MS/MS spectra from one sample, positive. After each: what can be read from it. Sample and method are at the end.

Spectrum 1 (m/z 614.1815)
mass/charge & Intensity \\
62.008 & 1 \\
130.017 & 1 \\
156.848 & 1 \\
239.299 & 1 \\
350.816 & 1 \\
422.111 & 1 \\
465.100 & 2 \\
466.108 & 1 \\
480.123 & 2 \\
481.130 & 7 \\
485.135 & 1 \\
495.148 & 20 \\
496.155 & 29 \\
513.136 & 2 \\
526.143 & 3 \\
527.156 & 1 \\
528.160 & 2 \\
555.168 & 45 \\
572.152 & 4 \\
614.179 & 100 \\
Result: Not annotated. Observed at 371 s.

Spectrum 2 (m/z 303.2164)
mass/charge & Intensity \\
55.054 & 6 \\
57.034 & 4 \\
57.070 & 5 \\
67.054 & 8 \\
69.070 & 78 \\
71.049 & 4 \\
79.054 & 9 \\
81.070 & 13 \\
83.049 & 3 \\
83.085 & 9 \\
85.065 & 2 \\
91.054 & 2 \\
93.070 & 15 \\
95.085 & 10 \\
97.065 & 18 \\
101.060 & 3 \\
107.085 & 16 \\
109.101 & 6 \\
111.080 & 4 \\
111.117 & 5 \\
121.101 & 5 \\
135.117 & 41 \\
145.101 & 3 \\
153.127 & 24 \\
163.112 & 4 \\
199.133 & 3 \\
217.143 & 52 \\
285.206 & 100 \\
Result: C16H31O5+; most likely C16H30O5 as [M+H]+. No structure assigned. (p = 0.99). Observed at 373 s.
Peak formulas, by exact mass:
- 285.206 C16H29O4+ (H2O lost)
- 217.143 C11H21O4+ (C5H10O lost)
- 153.127 C10H17O+ (C6H14O4 lost)
- 135.117 C10H15+ (C6H16O5 lost)
- 121.101 C9H13+ (C7H18O5 lost)
- 111.117 C8H15+ (C8H16O5 lost)
- 111.080 C7H11O+ (C9H20O4 lost)
- 109.101 C8H13+ (C8H18O5 lost)
- 107.085 C8H11+ (C8H20O5 lost)
- 97.065 C6H9O+
- 95.085 C7H11+
- 93.070 C7H9+
- 83.085 C6H11+
- 81.070 C6H9+
- 79.054 C6H7+
- 69.070 C5H9+
- 67.054 C5H7+
- 57.070 C4H9+
- 55.054 C4H7+
Structure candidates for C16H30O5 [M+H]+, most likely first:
- CC(C)(CO)COC(=O)CCCCCCCCCC(=O)O (in silico), p=0.18
- none of these, p=0.82

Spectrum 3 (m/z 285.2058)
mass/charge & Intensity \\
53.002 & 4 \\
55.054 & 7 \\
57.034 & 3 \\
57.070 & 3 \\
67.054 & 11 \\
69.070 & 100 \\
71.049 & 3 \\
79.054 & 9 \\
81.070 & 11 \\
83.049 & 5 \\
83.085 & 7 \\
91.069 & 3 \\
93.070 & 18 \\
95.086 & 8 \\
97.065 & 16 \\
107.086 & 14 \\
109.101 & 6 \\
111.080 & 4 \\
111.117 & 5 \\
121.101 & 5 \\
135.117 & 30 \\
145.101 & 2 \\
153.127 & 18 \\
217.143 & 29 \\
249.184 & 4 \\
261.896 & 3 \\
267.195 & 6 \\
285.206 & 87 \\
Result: Ion formula C16H29O4+; adduct and structure open. (p = 0.99) May be an in-source fragment of scan 2. Observed at 373 s.
Peak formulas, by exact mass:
- 285.206 C16H29O4+ (precursor)
- 267.195 C16H27O3+ (H2O lost)
- 249.184 C16H25O2+ (2 H2O lost)
- 217.143 C11H21O4+ (C5H8 lost)
- 153.127 C10H17O+ (C6H12O3 lost)
- 135.117 C10H15+ (C6H14O4 lost)
- 121.101 C9H13+ (C7H16O4 lost)
- 111.117 C8H15+ (C8H14O4 lost)
- 109.101 C8H13+ (C8H16O4 lost)
- 107.086 C8H11+ (C8H18O4 lost)
- 97.065 C6H9O+ (C10H20O3 lost)
- 95.086 C7H11+ (C9H18O4 lost)
- 93.070 C7H9+ (C9H20O4 lost)
- 83.085 C6H11+
- 83.049 C5H7O+
- 81.070 C6H9+
- 79.054 C6H7+
- 69.070 C5H9+
- 67.054 C5H7+
- 55.054 C4H7+

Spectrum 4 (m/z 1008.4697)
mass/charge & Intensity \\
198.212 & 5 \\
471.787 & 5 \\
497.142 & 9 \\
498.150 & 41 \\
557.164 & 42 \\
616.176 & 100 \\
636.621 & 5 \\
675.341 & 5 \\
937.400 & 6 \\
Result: No confident match or formula. Observed at 373 s.

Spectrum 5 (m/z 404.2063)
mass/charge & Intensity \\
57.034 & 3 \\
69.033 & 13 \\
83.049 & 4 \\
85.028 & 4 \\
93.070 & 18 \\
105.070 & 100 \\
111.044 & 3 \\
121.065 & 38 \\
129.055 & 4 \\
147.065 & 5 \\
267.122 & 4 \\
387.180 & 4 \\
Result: C22H30NO6+; most likely C22H26O6 as [M+NH4]+. No structure assigned. (p = 0.97). Observed at 373 s.
Peak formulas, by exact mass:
- 387.180 C22H27O6+ (NH3 lost)
- 147.065 C6H11O4+
- 129.055 C6H9O3+
- 121.065 C8H9O+
- 105.070 C8H9+
- 93.070 C7H9+
- 69.033 C4H5O+
Structure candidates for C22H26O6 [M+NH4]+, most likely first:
- Cc1ccc(C2OC3COC(c4ccc(C)cc4)OC3C(C(O)CO)O2)cc1, p=0.47
- Cc1ccc(C2OCC(C(O)C(O)C3COC(c4ccc(C)cc4)O3)O2)cc1, p=0.09
- Cc1ccccc1C1OC2COC(c3ccccc3C)OC2C(C(O)CO)O1, p=0.04
- Cc1ccc(C2OCC(C3OC(c4ccc(C)cc4)OC3C(O)CO)O2)cc1, p=0.03
- none of these, p=0.37

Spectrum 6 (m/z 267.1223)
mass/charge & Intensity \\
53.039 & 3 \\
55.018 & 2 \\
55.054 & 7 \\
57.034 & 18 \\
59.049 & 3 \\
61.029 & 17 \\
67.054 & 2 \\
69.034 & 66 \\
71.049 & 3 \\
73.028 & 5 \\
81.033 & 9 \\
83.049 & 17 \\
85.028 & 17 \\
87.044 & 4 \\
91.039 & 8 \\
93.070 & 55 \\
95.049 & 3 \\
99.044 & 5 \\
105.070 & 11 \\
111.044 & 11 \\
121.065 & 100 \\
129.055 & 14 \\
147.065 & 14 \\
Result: Ion formula C14H19O5+; adduct and structure open. (p = 1.00). Observed at 374 s.
Peak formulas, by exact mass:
- 147.065 C6H11O4+ (C8H8O lost)
- 129.055 C6H9O3+ (C8H10O2 lost)
- 121.065 C8H9O+ (C6H10O4 lost)
- 111.044 C6H7O2+ (C8H12O3 lost)
- 105.070 C8H9+ (C6H10O5 lost)
- 99.044 C5H7O2+ (C9H12O3 lost)
- 93.070 C7H9+ (C7H10O5 lost)
- 91.039 C3H7O3+ (C11H12O2 lost)
- 87.044 C4H7O2+ (C10H12O3 lost)
- 85.028 C4H5O2+ (C10H14O3 lost)
- 83.049 C5H7O+ (C9H12O4 lost)
- 81.033 C5H5O+ (C9H14O4 lost)
- 73.028 C3H5O2+ (C11H14O3 lost)
- 69.034 C4H5O+ (C10H14O4 lost)
- 61.029 C2H5O2+
- 57.034 C3H5O+
- 55.054 C4H7+
Structure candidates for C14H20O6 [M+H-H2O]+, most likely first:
- Cc1ccc(C2OC(CO)C(O)C(C(O)CO)O2)cc1, p=0.06
- Cc1ccc(C2OCC(O)C(C(O)C(O)CO)O2)cc1, p=0.06
- none of these, p=0.88

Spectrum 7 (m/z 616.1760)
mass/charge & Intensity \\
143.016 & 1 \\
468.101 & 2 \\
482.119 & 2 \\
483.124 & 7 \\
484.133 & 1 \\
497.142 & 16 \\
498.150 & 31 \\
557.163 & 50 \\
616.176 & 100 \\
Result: No annotation. Observed at 374 s.

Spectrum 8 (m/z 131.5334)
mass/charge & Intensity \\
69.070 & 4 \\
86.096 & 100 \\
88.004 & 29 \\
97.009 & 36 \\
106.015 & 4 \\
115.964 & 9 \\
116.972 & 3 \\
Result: No annotation. Observed at 375 s.

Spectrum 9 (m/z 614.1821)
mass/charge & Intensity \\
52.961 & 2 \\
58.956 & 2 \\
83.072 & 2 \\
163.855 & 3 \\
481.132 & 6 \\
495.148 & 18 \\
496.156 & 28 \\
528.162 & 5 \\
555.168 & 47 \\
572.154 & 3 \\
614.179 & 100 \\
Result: No confident match or formula. Observed at 375 s.

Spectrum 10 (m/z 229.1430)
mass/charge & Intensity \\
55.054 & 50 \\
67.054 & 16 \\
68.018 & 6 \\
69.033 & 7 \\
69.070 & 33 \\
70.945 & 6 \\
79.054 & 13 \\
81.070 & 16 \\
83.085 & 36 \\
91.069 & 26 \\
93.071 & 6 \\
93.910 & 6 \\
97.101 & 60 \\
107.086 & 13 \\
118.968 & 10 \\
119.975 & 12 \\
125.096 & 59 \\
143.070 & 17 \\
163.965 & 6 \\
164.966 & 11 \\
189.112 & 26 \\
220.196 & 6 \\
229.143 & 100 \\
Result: Ion formula C12H21O4+; adduct and structure open. (p = 0.99). Observed at 377 s.
Peak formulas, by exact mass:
- 229.143 C12H21O4+ (precursor)
- 189.112 C9H17O4+ (C3H4 lost)
- 143.070 C7H11O3+ (C5H10O lost)
- 125.096 C8H13O+ (C4H8O3 lost)
- 107.086 C8H11+ (C4H10O4 lost)
- 97.101 C7H13+ (C5H8O4 lost)
- 93.071 C7H9+ (C5H12O4 lost)
- 83.085 C6H11+ (C6H10O4 lost)
- 81.070 C6H9+ (C6H12O4 lost)
- 79.054 C6H7+ (C6H14O4 lost)
- 69.070 C5H9+ (C7H12O4 lost)
- 69.033 C4H5O+ (C8H16O3 lost)
- 67.054 C5H7+ (C7H14O4 lost)
- 55.054 C4H7+ (C8H14O4 lost)
Structure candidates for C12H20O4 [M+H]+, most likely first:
- 1,5-dioxacyclotetradecane-6,14-dione, O=C1CCCCCCCC(=O)OCCCO1, p=0.35
- 2-methyl-1,4-dioxacyclotridecane-5,13-dione, CC1COC(=O)CCCCCCCC(=O)O1, p=0.12
- none of these, p=0.53

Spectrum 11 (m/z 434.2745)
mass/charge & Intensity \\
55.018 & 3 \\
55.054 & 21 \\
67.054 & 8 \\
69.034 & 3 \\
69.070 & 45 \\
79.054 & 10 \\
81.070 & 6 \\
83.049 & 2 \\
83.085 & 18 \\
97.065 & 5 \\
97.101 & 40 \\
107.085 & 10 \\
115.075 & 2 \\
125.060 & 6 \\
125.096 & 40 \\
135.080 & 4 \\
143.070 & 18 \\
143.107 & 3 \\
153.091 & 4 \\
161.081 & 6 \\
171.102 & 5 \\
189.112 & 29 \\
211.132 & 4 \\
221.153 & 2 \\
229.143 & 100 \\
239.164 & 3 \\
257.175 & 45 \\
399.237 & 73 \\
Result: C21H40NO8+; most likely C21H36O8 as [M+NH4]+. No structure assigned. (p = 0.98). Observed at 377 s.
Peak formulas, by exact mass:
- 399.237 C21H35O7+ (H2O + NH3 lost)
- 257.175 C14H25O4+ (C7H15NO4 lost)
- 229.143 C12H21O4+
- 211.132 C12H19O3+
- 189.112 C9H17O4+
- 171.102 C9H15O3+
- 161.081 C7H13O4+
- 153.091 C9H13O2+
- 143.070 C7H11O3+
- 135.080 C9H11O+
- 125.096 C8H13O+
- 125.060 C7H9O2+
- 107.085 C8H11+
- 97.101 C7H13+
- 97.065 C6H9O+
- 83.085 C6H11+
- 81.070 C6H9+
- 79.054 C6H7+
- 69.070 C5H9+
- 67.054 C5H7+
- 55.054 C4H7+
Structure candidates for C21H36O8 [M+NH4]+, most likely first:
- CC(C)(COC(=O)CCCCCCCC(=O)O)COC(=O)CCCCCC(=O)O (in silico), p=0.21
- none of these, p=0.79

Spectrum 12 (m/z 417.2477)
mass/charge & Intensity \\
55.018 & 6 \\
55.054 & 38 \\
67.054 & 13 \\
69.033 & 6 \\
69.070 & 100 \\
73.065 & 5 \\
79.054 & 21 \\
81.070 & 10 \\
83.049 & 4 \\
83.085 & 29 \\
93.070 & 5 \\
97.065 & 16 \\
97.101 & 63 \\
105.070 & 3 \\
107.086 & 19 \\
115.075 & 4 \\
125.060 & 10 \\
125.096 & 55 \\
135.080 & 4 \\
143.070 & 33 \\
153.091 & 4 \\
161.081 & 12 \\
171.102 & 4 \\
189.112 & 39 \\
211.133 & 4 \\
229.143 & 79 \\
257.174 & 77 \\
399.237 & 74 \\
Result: C21H37O8+; most likely C21H36O8 as [M+H]+. No structure assigned. (p = 0.98). Observed at 378 s.
Peak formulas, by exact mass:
- 399.237 C21H35O7+ (H2O lost)
- 257.174 C14H25O4+ (C7H12O4 lost)
- 229.143 C12H21O4+ (C9H16O4 lost)
- 189.112 C9H17O4+
- 171.102 C9H15O3+
- 161.081 C7H13O4+
- 153.091 C9H13O2+
- 143.070 C7H11O3+
- 135.080 C9H11O+
- 125.096 C8H13O+
- 125.060 C7H9O2+
- 115.075 C6H11O2+
- 107.086 C8H11+
- 97.101 C7H13+
- 97.065 C6H9O+
- 93.070 C7H9+
- 83.085 C6H11+
- 83.049 C5H7O+
- 81.070 C6H9+
- 79.054 C6H7+
- 73.065 C4H9O+
- 69.070 C5H9+
- 69.033 C4H5O+
- 67.054 C5H7+
- 55.054 C4H7+
- 55.018 C3H3O+
Structure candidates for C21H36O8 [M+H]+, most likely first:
- CC(C)(COC(=O)CCCCCCCC(=O)O)COC(=O)CCCCCC(=O)O (in silico), p=0.18
- none of these, p=0.82

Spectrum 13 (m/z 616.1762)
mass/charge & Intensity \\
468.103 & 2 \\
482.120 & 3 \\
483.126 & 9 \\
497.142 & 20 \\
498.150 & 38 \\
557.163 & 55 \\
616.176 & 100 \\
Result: No confident match or formula. Observed at 378 s.

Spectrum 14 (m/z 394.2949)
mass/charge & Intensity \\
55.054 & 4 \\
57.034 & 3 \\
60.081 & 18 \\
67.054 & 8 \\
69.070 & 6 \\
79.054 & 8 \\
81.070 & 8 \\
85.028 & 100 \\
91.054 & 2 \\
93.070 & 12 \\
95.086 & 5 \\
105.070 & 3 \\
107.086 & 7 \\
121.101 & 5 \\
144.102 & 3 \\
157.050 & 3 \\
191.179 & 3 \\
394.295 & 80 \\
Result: Ion formula C23H40NO4+; adduct and structure open. Class: Fatty Acyls. (p = 1.00). Observed at 378 s.
Peak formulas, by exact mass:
- 394.295 C23H40NO4+ (precursor)
- 121.101 C9H13+
- 107.086 C8H11+
- 95.086 C7H11+
- 93.070 C7H9+
- 85.028 C4H5O2+
- 81.070 C6H9+
- 79.054 C6H7+
- 69.070 C5H9+
- 67.054 C5H7+
- 60.081 C3H10N+
- 55.054 C4H7+

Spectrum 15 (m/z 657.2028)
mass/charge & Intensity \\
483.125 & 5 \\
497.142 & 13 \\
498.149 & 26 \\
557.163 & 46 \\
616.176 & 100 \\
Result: Unassigned. Observed at 379 s.

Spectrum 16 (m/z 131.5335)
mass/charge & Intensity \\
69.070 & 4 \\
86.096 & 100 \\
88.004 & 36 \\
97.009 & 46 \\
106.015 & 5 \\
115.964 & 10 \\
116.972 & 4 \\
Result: Not annotated. Observed at 379 s.

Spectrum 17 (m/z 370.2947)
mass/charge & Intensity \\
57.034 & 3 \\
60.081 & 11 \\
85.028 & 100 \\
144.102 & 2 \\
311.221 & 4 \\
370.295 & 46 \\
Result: Fragments are those of a acylcarnitine. Mass fits CAR 14:1, C21H39NO4, as [M+H]+. Observed at 380 s.
Peak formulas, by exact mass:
- 370.295 C21H40NO4+ (precursor)
- 311.221 C18H31O4+ (C3H9N lost)
- 85.028 C4H5O2+
- 60.081 C3H10N+

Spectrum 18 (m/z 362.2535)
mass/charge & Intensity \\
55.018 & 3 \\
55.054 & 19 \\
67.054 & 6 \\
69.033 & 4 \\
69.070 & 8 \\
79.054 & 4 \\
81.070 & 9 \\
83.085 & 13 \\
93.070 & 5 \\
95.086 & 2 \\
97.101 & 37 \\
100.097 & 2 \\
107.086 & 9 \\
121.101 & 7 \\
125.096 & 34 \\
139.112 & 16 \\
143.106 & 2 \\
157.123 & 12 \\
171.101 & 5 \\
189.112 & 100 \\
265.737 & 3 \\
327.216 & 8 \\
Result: C18H36NO6+; most likely C18H32O6 as [M+NH4]+. No structure assigned. Class: Fatty Acyls. (p = 1.00). Observed at 380 s.
Peak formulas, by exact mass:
- 327.216 C18H31O5+ (H2O + NH3 lost)
- 189.112 C9H17O4+ (C9H19NO2 lost)
- 171.101 C9H15O3+ (C9H21NO3 lost)
- 157.123 C9H17O2+
- 139.112 C9H15O+
- 125.096 C8H13O+
- 121.101 C9H13+
- 107.086 C8H11+
- 97.101 C7H13+
- 93.070 C7H9+
- 83.085 C6H11+
- 81.070 C6H9+
- 79.054 C6H7+
- 69.070 C5H9+
- 69.033 C4H5O+
- 67.054 C5H7+
- 55.054 C4H7+
Structure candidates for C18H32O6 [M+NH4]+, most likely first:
- O=C(O)CCCCCCCCOC(=O)CCCCCCCC(=O)O (in silico), p=0.10
- none of these, p=0.90

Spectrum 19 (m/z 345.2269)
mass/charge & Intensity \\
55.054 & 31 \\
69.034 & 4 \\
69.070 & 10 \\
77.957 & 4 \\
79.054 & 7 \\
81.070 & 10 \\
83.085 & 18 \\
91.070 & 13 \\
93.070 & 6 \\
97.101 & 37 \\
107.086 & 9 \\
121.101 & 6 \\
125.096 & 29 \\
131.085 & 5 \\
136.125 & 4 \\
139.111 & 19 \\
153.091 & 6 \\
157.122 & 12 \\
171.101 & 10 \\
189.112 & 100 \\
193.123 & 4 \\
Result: C18H33O6+; most likely C18H32O6 as [M+H]+. No structure assigned. (p = 0.99). Observed at 381 s.
Peak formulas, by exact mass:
- 189.112 C9H17O4+ (C9H16O2 lost)
- 171.101 C9H15O3+ (C9H18O3 lost)
- 157.122 C9H17O2+ (C9H16O4 lost)
- 153.091 C9H13O2+ (C9H20O4 lost)
- 139.111 C9H15O+
- 131.085 C10H11+
- 125.096 C8H13O+
- 121.101 C9H13+
- 107.086 C8H11+
- 97.101 C7H13+
- 93.070 C7H9+
- 83.085 C6H11+
- 81.070 C6H9+
- 79.054 C6H7+
- 69.070 C5H9+
- 55.054 C4H7+
Structure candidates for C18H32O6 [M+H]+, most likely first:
- O=C(O)CCCCCCCCOC(=O)CCCCCCCC(=O)O (in silico), p=0.10
- CCCCCCC(CC(=O)O)OC(=O)CCCCCCCC(=O)O (in silico), p=0.03
- none of these, p=0.87

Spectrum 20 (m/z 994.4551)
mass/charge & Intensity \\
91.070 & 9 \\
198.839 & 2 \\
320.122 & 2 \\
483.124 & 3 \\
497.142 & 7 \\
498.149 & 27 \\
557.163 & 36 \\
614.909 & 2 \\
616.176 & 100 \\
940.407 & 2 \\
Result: Not annotated. Observed at 381 s.

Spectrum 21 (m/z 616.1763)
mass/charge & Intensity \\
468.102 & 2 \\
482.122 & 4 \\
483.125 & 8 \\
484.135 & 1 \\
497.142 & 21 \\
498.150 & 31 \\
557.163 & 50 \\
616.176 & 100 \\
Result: Unassigned. Observed at 381 s.

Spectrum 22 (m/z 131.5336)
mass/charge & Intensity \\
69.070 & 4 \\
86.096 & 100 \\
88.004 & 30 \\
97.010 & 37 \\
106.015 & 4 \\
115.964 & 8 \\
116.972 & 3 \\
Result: No annotation. Observed at 383 s.

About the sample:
Species: Mus musculus
Mass spectrometer: Q Exactive
Preparation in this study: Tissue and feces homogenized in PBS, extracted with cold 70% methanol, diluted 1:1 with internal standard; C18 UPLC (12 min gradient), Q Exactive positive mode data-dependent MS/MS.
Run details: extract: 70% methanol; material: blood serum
Title: BAAT knockout mouse metabolome
